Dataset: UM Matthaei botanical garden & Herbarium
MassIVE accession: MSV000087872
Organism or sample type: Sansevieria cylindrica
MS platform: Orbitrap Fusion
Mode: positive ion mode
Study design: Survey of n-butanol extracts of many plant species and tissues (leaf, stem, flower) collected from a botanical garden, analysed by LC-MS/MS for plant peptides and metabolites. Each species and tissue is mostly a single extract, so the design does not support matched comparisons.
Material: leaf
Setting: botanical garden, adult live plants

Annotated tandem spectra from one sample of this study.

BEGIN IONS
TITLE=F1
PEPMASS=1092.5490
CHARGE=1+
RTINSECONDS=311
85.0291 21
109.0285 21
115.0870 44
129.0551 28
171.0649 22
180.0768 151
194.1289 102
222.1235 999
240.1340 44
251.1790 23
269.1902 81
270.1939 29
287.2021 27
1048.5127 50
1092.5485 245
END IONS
Unknown.

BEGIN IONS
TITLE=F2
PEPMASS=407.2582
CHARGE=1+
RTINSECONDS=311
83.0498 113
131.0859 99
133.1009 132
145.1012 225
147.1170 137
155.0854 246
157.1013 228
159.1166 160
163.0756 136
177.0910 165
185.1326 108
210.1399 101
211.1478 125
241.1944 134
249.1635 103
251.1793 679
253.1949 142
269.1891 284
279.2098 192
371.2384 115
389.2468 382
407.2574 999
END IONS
Ion formula C27H35O3+; adduct and structure open. (p = 0.99).
Assigned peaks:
83.0498 = C5H7O+
131.0859 = C10H11+
133.1009 = C10H13+
145.1012 = C11H13+
147.1170 = C11H15+
155.0854 = C12H11+
157.1013 = C12H13+
159.1166 = C12H15+
163.0756 = C10H11O2+
177.0910 = C11H13O2+
185.1326 = C14H17+
210.1399 = C16H18+•
211.1478 = C16H19+ loss of C11H16O3
241.1944 = C18H25+ loss of C9H10O3
249.1635 = C19H21+ loss of C8H14O3
251.1793 = C19H23+ loss of C8H12O3
253.1949 = C19H25+ loss of C8H10O3
269.1891 = C19H25O+ loss of C8H10O2
279.2098 = C21H27+ loss of C6H8O3
371.2384 = C27H31O+ loss of 2 H2O
389.2468 = C27H33O2+ loss of H2O
407.2574 = precursor

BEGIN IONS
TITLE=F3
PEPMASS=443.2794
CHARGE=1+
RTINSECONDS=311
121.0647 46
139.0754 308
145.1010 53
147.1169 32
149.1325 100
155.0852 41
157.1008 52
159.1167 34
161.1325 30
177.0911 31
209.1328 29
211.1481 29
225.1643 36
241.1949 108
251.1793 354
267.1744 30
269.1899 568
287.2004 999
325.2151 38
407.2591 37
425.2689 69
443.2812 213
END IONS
Ion formula C27H39O5+; adduct and structure open. (p = 1.00).
Assigned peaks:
121.0647 = C8H9O+
139.0754 = C8H11O2+
145.1010 = C11H13+
149.1325 = C11H17+
155.0852 = C12H11+
157.1008 = C12H13+
241.1949 = C18H25+
251.1793 = C19H23+ loss of C8H16O5
269.1899 = C19H25O+ loss of C8H14O4
287.2004 = C19H27O2+ loss of C8H12O3
425.2689 = C27H37O4+ loss of H2O
443.2812 = precursor

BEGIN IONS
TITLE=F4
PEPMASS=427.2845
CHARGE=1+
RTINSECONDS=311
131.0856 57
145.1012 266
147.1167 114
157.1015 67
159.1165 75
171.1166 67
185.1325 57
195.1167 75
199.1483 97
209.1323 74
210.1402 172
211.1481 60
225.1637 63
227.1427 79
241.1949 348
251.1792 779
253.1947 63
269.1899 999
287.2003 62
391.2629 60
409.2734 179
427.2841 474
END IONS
Ion formula C27H39O4+; adduct and structure open. (p = 0.99).
Assigned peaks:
131.0856 = C10H11+
145.1012 = C11H13+
147.1167 = C11H15+
157.1015 = C12H13+
159.1165 = C12H15+
171.1166 = C13H15+
185.1325 = C14H17+
195.1167 = C15H15+
199.1483 = C15H19+
209.1323 = C16H17+
210.1402 = C16H18+•
211.1481 = C16H19+
225.1637 = C17H21+
227.1427 = C16H19O+
241.1949 = C18H25+ loss of C9H14O4
251.1792 = C19H23+ loss of C8H16O4
253.1947 = C19H25+ loss of C8H14O4
269.1899 = C19H25O+ loss of C8H14O3
287.2003 = C19H27O2+ loss of C8H12O2
391.2629 = C27H35O2+ loss of 2 H2O
409.2734 = C27H37O3+ loss of H2O
427.2841 = precursor

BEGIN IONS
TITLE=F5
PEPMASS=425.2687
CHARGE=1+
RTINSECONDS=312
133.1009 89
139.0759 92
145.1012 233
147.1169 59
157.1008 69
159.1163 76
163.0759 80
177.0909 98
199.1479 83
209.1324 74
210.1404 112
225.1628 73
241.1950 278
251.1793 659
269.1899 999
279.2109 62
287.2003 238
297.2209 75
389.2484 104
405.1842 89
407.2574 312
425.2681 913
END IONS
Ion formula C27H37O4+; adduct and structure open. (p = 0.99).
Assigned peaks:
133.1009 = C10H13+
139.0759 = C8H11O2+
145.1012 = C11H13+
147.1169 = C11H15+
157.1008 = C12H13+
159.1163 = C12H15+
163.0759 = C10H11O2+
177.0909 = C11H13O2+
199.1479 = C15H19+
209.1324 = C16H17+
210.1404 = C16H18+•
225.1628 = C17H21+
241.1950 = C18H25+ loss of C9H12O4
251.1793 = C19H23+ loss of C8H14O4
269.1899 = C19H25O+ loss of C8H12O3
279.2109 = C21H27+ loss of C6H10O4
287.2003 = C19H27O2+ loss of C8H10O2
297.2209 = C21H29O+ loss of C6H8O3
389.2484 = C27H33O2+ loss of 2 H2O
407.2574 = C27H35O3+ loss of H2O
425.2681 = precursor

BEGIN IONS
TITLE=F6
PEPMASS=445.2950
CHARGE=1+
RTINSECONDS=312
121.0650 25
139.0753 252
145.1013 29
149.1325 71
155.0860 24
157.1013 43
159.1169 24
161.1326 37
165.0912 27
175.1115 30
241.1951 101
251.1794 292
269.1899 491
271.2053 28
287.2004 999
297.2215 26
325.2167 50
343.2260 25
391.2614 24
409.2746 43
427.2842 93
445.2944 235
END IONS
Ion formula C27H41O5+; adduct and structure open. Likely class: Steroids and steroid derivatives. (p = 1.00).
Assigned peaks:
139.0753 = C8H11O2+
149.1325 = C11H17+
157.1013 = C12H13+
241.1951 = C18H25+
251.1794 = C19H23+ loss of C8H18O5
269.1899 = C19H25O+ loss of C8H16O4
287.2004 = C19H27O2+ loss of C8H14O3
325.2167 = C22H29O2+ loss of C5H12O3
409.2746 = C27H37O3+ loss of 2 H2O
427.2842 = C27H39O4+ loss of H2O
445.2944 = precursor

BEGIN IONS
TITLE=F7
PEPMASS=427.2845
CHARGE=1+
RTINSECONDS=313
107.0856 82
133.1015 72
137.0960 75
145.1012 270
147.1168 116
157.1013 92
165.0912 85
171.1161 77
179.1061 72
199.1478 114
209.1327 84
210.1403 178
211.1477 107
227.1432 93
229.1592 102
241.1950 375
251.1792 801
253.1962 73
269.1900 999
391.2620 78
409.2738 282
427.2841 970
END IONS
Ion formula C27H39O4+; adduct and structure open. (p = 0.99).
Assigned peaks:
107.0856 = C8H11+
133.1015 = C10H13+
137.0960 = C9H13O+
145.1012 = C11H13+
147.1168 = C11H15+
157.1013 = C12H13+
165.0912 = C10H13O2+
171.1161 = C13H15+
179.1061 = C11H15O2+
199.1478 = C15H19+
209.1327 = C16H17+
210.1403 = C16H18+•
211.1477 = C16H19+
227.1432 = C16H19O+
229.1592 = C16H21O+ loss of C11H18O3
241.1950 = C18H25+ loss of C9H14O4
251.1792 = C19H23+ loss of C8H16O4
253.1962 = C19H25+ loss of C8H14O4
269.1900 = C19H25O+ loss of C8H14O3
391.2620 = C27H35O2+ loss of 2 H2O
409.2738 = C27H37O3+ loss of H2O
427.2841 = precursor

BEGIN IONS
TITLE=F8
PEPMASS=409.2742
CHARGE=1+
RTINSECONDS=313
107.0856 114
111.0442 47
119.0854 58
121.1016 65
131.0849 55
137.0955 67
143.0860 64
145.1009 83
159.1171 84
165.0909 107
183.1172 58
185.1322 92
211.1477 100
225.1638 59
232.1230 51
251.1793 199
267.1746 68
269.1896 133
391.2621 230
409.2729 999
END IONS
Ion formula probably C27H37O3+. (p = 0.80).
Assigned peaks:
107.0856 = C8H11+
111.0442 = C6H7O2+
119.0854 = C9H11+
121.1016 = C9H13+
131.0849 = C10H11+
137.0955 = C9H13O+
143.0860 = C11H11+
145.1009 = C11H13+
159.1171 = C12H15+
165.0909 = C10H13O2+
183.1172 = C14H15+
185.1322 = C14H17+
211.1477 = C16H19+ loss of C11H18O3
225.1638 = C17H21+ loss of C10H16O3
251.1793 = C19H23+ loss of C8H14O3
267.1746 = C19H23O+ loss of C8H14O2
269.1896 = C19H25O+ loss of C8H12O2
391.2621 = C27H35O2+ loss of H2O
409.2729 = precursor

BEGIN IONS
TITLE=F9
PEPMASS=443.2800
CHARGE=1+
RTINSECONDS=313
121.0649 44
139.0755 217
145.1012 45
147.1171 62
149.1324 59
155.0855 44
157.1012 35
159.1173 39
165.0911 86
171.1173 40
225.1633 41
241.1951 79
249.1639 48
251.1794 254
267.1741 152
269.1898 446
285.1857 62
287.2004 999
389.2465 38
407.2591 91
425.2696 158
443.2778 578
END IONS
Ion formula C27H39O5+; adduct and structure open. (p = 1.00).
Assigned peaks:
121.0649 = C8H9O+
139.0755 = C8H11O2+
145.1012 = C11H13+
147.1171 = C11H15+
149.1324 = C11H17+
155.0855 = C12H11+
165.0911 = C10H13O2+
225.1633 = C17H21+
241.1951 = C18H25+
249.1639 = C19H21+ loss of C8H18O5
251.1794 = C19H23+ loss of C8H16O5
267.1741 = C19H23O+ loss of C8H16O4
269.1898 = C19H25O+ loss of C8H14O4
285.1857 = C19H25O2+ loss of C8H14O3
287.2004 = C19H27O2+ loss of C8H12O3
407.2591 = C27H35O3+ loss of 2 H2O
425.2696 = C27H37O4+ loss of H2O
443.2778 = precursor

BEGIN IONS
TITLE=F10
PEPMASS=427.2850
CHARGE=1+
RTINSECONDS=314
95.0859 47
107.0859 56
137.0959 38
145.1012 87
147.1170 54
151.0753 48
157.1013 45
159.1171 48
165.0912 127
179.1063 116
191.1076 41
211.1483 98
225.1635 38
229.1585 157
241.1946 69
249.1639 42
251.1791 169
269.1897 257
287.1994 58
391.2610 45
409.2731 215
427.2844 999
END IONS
Ion formula C27H39O4+; adduct and structure open. (p = 0.99).
Assigned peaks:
95.0859 = C7H11+
107.0859 = C8H11+
137.0959 = C9H13O+
145.1012 = C11H13+
147.1170 = C11H15+
151.0753 = C9H11O2+
157.1013 = C12H13+
159.1171 = C12H15+
165.0912 = C10H13O2+
179.1063 = C11H15O2+
191.1076 = C12H15O2+
211.1483 = C16H19+
225.1635 = C17H21+
229.1585 = C16H21O+ loss of C11H18O3
241.1946 = C18H25+ loss of C9H14O4
249.1639 = C19H21+ loss of C8H18O4
251.1791 = C19H23+ loss of C8H16O4
269.1897 = C19H25O+ loss of C8H14O3
287.1994 = C19H27O2+ loss of C8H12O2
409.2731 = C27H37O3+ loss of H2O
427.2844 = precursor

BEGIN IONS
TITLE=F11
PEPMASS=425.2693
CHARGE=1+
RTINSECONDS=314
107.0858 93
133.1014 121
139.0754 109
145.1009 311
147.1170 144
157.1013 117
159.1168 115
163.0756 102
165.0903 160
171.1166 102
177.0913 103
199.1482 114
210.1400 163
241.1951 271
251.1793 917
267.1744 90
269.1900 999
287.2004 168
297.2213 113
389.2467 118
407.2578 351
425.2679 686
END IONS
Ion formula C27H37O4+; adduct and structure open. (p = 0.99).
Assigned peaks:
107.0858 = C8H11+
133.1014 = C10H13+
139.0754 = C8H11O2+
145.1009 = C11H13+
147.1170 = C11H15+
157.1013 = C12H13+
159.1168 = C12H15+
163.0756 = C10H11O2+
165.0903 = C10H13O2+
171.1166 = C13H15+
177.0913 = C11H13O2+
199.1482 = C15H19+
210.1400 = C16H18+•
241.1951 = C18H25+ loss of C9H12O4
251.1793 = C19H23+ loss of C8H14O4
267.1744 = C19H23O+ loss of C8H14O3
269.1900 = C19H25O+ loss of C8H12O3
287.2004 = C19H27O2+ loss of C8H10O2
297.2213 = C21H29O+ loss of C6H8O3
389.2467 = C27H33O2+ loss of 2 H2O
407.2578 = C27H35O3+ loss of H2O
425.2679 = precursor

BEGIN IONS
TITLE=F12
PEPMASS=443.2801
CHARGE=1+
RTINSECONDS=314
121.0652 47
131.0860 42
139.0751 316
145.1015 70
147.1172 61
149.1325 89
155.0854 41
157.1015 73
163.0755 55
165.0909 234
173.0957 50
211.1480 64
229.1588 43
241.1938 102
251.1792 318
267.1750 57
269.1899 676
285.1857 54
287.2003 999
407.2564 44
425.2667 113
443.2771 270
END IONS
Ion formula C27H39O5+; adduct and structure open. (p = 1.00).
Assigned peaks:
121.0652 = C8H9O+
131.0860 = C10H11+
139.0751 = C8H11O2+
145.1015 = C11H13+
147.1172 = C11H15+
149.1325 = C11H17+
155.0854 = C12H11+
157.1015 = C12H13+
163.0755 = C10H11O2+
165.0909 = C10H13O2+
173.0957 = C12H13O+
211.1480 = C16H19+
229.1588 = C16H21O+
251.1792 = C19H23+ loss of C8H16O5
267.1750 = C19H23O+ loss of C8H16O4
269.1899 = C19H25O+ loss of C8H14O4
285.1857 = C19H25O2+ loss of C8H14O3
287.2003 = C19H27O2+ loss of C8H12O3
407.2564 = C27H35O3+ loss of 2 H2O
443.2771 = precursor

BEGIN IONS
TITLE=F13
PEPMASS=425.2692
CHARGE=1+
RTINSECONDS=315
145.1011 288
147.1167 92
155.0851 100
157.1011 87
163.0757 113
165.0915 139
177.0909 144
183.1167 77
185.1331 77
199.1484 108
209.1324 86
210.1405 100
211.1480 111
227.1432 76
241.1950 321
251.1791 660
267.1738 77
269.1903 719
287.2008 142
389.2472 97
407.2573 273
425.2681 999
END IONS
Ion formula C27H37O4+; adduct and structure open. (p = 0.99).
Assigned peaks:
145.1011 = C11H13+
147.1167 = C11H15+
155.0851 = C12H11+
157.1011 = C12H13+
163.0757 = C10H11O2+
165.0915 = C10H13O2+
177.0909 = C11H13O2+
183.1167 = C14H15+
185.1331 = C14H17+
199.1484 = C15H19+
209.1324 = C16H17+
210.1405 = C16H18+•
211.1480 = C16H19+
227.1432 = C16H19O+ loss of C11H18O3
241.1950 = C18H25+ loss of C9H12O4
251.1791 = C19H23+ loss of C8H14O4
267.1738 = C19H23O+ loss of C8H14O3
269.1903 = C19H25O+ loss of C8H12O3
287.2008 = C19H27O2+ loss of C8H10O2
389.2472 = C27H33O2+ loss of 2 H2O
407.2573 = C27H35O3+ loss of H2O
425.2681 = precursor

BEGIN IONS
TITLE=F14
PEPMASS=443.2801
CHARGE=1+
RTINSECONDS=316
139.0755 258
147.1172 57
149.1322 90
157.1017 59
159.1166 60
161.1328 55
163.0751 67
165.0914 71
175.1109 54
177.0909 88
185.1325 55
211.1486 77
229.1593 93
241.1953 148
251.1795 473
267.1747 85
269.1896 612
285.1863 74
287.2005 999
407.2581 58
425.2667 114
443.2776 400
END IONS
Ion formula C27H39O5+; adduct and structure open. (p = 1.00).
Assigned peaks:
139.0755 = C8H11O2+
147.1172 = C11H15+
149.1322 = C11H17+
157.1017 = C12H13+
159.1166 = C12H15+
161.1328 = C12H17+
163.0751 = C10H11O2+
165.0914 = C10H13O2+
175.1109 = C12H15O+
177.0909 = C11H13O2+
185.1325 = C14H17+
211.1486 = C16H19+
229.1593 = C16H21O+
241.1953 = C18H25+
251.1795 = C19H23+ loss of C8H16O5
267.1747 = C19H23O+ loss of C8H16O4
269.1896 = C19H25O+ loss of C8H14O4
285.1863 = C19H25O2+ loss of C8H14O3
287.2005 = C19H27O2+ loss of C8H12O3
407.2581 = C27H35O3+ loss of 2 H2O
443.2776 = precursor

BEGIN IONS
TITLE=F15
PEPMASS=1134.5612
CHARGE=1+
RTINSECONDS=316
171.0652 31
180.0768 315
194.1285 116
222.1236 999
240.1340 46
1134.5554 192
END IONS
Unknown.

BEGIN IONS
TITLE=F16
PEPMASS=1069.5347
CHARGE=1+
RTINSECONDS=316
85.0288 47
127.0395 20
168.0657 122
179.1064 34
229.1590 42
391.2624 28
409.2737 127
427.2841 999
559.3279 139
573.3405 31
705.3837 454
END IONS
No annotation.

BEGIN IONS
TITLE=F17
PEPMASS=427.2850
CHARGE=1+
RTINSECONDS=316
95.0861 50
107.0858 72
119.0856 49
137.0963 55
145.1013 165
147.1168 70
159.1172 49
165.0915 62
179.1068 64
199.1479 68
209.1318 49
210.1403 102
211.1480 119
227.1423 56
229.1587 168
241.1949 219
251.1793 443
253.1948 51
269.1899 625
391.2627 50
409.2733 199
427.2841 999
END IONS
Ion formula C27H39O4+; adduct and structure open. (p = 0.99).
Assigned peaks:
95.0861 = C7H11+
107.0858 = C8H11+
119.0856 = C9H11+
137.0963 = C9H13O+
145.1013 = C11H13+
147.1168 = C11H15+
159.1172 = C12H15+
165.0915 = C10H13O2+
179.1068 = C11H15O2+
199.1479 = C15H19+
209.1318 = C16H17+
210.1403 = C16H18+•
211.1480 = C16H19+
227.1423 = C16H19O+
229.1587 = C16H21O+ loss of C11H18O3
241.1949 = C18H25+ loss of C9H14O4
251.1793 = C19H23+ loss of C8H16O4
253.1948 = C19H25+ loss of C8H14O4
269.1899 = C19H25O+ loss of C8H14O3
391.2627 = C27H35O2+ loss of 2 H2O
409.2733 = C27H37O3+ loss of H2O
427.2841 = precursor

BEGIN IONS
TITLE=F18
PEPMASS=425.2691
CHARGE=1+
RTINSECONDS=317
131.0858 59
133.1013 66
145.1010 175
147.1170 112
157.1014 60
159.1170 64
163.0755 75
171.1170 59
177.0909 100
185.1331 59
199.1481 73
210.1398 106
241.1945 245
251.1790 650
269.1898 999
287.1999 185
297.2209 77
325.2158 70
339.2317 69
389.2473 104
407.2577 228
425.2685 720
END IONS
Ion formula C27H37O4+; adduct and structure open. (p = 0.99).
Assigned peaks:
131.0858 = C10H11+
133.1013 = C10H13+
145.1010 = C11H13+
147.1170 = C11H15+
157.1014 = C12H13+
159.1170 = C12H15+
163.0755 = C10H11O2+
171.1170 = C13H15+
177.0909 = C11H13O2+
185.1331 = C14H17+
199.1481 = C15H19+
210.1398 = C16H18+•
241.1945 = C18H25+ loss of C9H12O4
251.1790 = C19H23+ loss of C8H14O4
269.1898 = C19H25O+ loss of C8H12O3
287.1999 = C19H27O2+ loss of C8H10O2
297.2209 = C21H29O+ loss of C6H8O3
325.2158 = C22H29O2+ loss of C5H8O2
339.2317 = C23H31O2+ loss of C4H6O2
389.2473 = C27H33O2+ loss of 2 H2O
407.2577 = C27H35O3+ loss of H2O
425.2685 = precursor

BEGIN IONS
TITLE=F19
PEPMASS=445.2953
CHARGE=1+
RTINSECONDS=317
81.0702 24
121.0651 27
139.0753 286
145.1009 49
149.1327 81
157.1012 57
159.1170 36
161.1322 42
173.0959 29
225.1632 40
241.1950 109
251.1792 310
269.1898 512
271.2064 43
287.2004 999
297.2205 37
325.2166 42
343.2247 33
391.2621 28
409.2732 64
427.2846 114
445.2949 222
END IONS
Ion formula C27H41O5+; adduct and structure open. (p = 1.00).
Assigned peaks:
139.0753 = C8H11O2+
145.1009 = C11H13+
149.1327 = C11H17+
157.1012 = C12H13+
161.1322 = C12H17+
241.1950 = C18H25+
251.1792 = C19H23+ loss of C8H18O5
269.1898 = C19H25O+ loss of C8H16O4
271.2064 = C19H27O+ loss of C8H14O4
287.2004 = C19H27O2+ loss of C8H14O3
325.2166 = C22H29O2+ loss of C5H12O3
409.2732 = C27H37O3+ loss of 2 H2O
427.2846 = C27H39O4+ loss of H2O
445.2949 = precursor

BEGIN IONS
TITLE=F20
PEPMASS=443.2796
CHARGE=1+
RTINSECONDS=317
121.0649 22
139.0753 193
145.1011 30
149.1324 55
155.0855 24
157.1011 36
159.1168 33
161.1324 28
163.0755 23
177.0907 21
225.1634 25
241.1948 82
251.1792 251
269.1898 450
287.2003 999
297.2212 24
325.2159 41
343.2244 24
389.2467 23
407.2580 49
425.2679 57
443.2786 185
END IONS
Ion formula C27H39O5+; adduct and structure open. (p = 1.00).
Assigned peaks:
139.0753 = C8H11O2+
149.1324 = C11H17+
241.1948 = C18H25+
251.1792 = C19H23+ loss of C8H16O5
269.1898 = C19H25O+ loss of C8H14O4
287.2003 = C19H27O2+ loss of C8H12O3
325.2159 = C22H29O2+ loss of C5H10O3
407.2580 = C27H35O3+ loss of 2 H2O
425.2679 = C27H37O4+ loss of H2O
443.2786 = precursor

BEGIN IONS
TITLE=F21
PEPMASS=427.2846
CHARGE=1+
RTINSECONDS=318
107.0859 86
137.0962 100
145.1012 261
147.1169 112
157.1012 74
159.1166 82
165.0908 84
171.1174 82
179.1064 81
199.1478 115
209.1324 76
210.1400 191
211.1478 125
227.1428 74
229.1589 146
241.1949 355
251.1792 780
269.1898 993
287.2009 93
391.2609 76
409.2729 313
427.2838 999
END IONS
Ion formula C27H39O4+; adduct and structure open. (p = 0.99).
Assigned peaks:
107.0859 = C8H11+
137.0962 = C9H13O+
145.1012 = C11H13+
147.1169 = C11H15+
157.1012 = C12H13+
159.1166 = C12H15+
165.0908 = C10H13O2+
171.1174 = C13H15+
179.1064 = C11H15O2+
199.1478 = C15H19+
209.1324 = C16H17+
210.1400 = C16H18+•
211.1478 = C16H19+
227.1428 = C16H19O+
229.1589 = C16H21O+ loss of C11H18O3
241.1949 = C18H25+ loss of C9H14O4
251.1792 = C19H23+ loss of C8H16O4
269.1898 = C19H25O+ loss of C8H14O3
287.2009 = C19H27O2+ loss of C8H12O2
409.2729 = C27H37O3+ loss of H2O
427.2838 = precursor

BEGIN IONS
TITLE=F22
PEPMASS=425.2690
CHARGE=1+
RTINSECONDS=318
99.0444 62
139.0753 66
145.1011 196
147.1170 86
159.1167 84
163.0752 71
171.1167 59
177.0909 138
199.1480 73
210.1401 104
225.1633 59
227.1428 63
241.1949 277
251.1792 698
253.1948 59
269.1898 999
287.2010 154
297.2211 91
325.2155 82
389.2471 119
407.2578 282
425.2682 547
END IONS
Ion formula C27H37O4+; adduct and structure open. (p = 0.99).
Assigned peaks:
99.0444 = C5H7O2+
139.0753 = C8H11O2+
145.1011 = C11H13+
147.1170 = C11H15+
159.1167 = C12H15+
163.0752 = C10H11O2+
171.1167 = C13H15+
177.0909 = C11H13O2+
199.1480 = C15H19+
210.1401 = C16H18+•
225.1633 = C17H21+
227.1428 = C16H19O+ loss of C11H18O3
241.1949 = C18H25+ loss of C9H12O4
251.1792 = C19H23+ loss of C8H14O4
253.1948 = C19H25+ loss of C8H12O4
269.1898 = C19H25O+ loss of C8H12O3
287.2010 = C19H27O2+ loss of C8H10O2
297.2211 = C21H29O+ loss of C6H8O3
325.2155 = C22H29O2+ loss of C5H8O2
389.2471 = C27H33O2+ loss of 2 H2O
407.2578 = C27H35O3+ loss of H2O
425.2682 = precursor

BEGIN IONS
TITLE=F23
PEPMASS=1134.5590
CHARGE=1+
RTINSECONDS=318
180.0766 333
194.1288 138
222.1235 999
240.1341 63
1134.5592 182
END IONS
Unassigned.

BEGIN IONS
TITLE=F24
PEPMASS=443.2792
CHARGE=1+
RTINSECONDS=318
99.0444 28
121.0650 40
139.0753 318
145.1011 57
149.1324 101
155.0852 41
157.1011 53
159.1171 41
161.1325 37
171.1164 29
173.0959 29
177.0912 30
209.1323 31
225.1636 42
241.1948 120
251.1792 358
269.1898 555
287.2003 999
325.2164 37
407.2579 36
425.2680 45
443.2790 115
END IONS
Ion formula C27H39O5+; adduct and structure open. (p = 1.00).
Assigned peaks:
139.0753 = C8H11O2+
145.1011 = C11H13+
149.1324 = C11H17+
155.0852 = C12H11+
157.1011 = C12H13+
159.1171 = C12H15+
225.1636 = C17H21+
241.1948 = C18H25+
251.1792 = C19H23+ loss of C8H16O5
269.1898 = C19H25O+ loss of C8H14O4
287.2003 = C19H27O2+ loss of C8H12O3
425.2680 = C27H37O4+ loss of H2O
443.2790 = precursor

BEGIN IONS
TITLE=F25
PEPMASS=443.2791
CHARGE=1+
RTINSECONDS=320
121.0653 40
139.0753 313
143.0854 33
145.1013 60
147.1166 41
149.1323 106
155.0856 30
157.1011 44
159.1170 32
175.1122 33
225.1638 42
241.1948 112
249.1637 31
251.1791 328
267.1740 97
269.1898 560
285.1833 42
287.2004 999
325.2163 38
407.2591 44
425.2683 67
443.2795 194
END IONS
Ion formula C27H39O5+; adduct and structure open. (p = 1.00).
Assigned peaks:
121.0653 = C8H9O+
139.0753 = C8H11O2+
145.1013 = C11H13+
147.1166 = C11H15+
149.1323 = C11H17+
157.1011 = C12H13+
225.1638 = C17H21+
241.1948 = C18H25+
251.1791 = C19H23+ loss of C8H16O5
267.1740 = C19H23O+ loss of C8H16O4
269.1898 = C19H25O+ loss of C8H14O4
287.2004 = C19H27O2+ loss of C8H12O3
407.2591 = C27H35O3+ loss of 2 H2O
425.2683 = C27H37O4+ loss of H2O
443.2795 = precursor
